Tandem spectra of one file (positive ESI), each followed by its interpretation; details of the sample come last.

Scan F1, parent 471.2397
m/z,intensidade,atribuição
107.0496,45,C7H7O+
149.0605,18,C9H9O2+
159.0812,7,C11H11O+
163.1126,100,C11H15O+
205.1235,5,C13H17O2+
309.1348,16,C16H21O6+
415.1773,5,C23H27O7+
471.2400,61,C27H35O7+ precursor
Result: The ion is C27H35O7+. Retention time: 13.2 min.

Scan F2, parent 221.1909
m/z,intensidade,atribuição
93.0701,1,C7H9+
95.0860,11,C7H11+
97.1017,1,C7H13+
109.0652,3,C7H9O+
111.0810,3,C7H11O+
123.1170,1,C9H15+
137.0964,2,C9H13O+
147.1178,1,C11H15+
165.1283,11,C11H17O+
221.1910,100,C15H25O+ precursor
Result: Likely formula C15H24O ([M+H]+, ion C15H25O+). Retention time: 6.0 min.

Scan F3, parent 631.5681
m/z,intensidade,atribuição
95.0859,86,C7H11+
97.1016,30,C7H13+
109.1016,54,C8H13+
111.1173,13,C8H15+
121.1016,20,C9H13+
123.1174,26,C9H15+
135.1174,13,C10H15+
137.1331,12,C10H17+
291.2695,12,C20H35O+
631.5690,100,C41H75O4+ precursor
Result: The ion is C41H75O4+. Class: Glycerolipids. Retention time: 19.3 min.

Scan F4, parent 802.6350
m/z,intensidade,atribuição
184.0739,77,C5H15NO4P+
386.2784,5,
412.3903,4,
661.6575,14,
679.6746,8,
758.7832,6,
759.6323,100,
Result: Level 3: PC 37:1 | C45H88NO8P | [M+H]+. Retention time: 22.7 min.

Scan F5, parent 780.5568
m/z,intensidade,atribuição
184.0747,100,C5H15NO4P+
596.6003,6,
597.5403,4,
719.5471,4,
720.5213,27,
721.5442,18,C42H76NO6P+•
Result: phosphatidylcholine; PC 36:5; C44H78NO8P; [M+H]+. Retention time: 17.7 min.

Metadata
Organism: Homo sapiens
Instrument: LTQ Orbitrap Velos
Run details: treatment: viral protein NSP12 plasmid; strain: HEK293T; material: cells; time: 48 h
Project: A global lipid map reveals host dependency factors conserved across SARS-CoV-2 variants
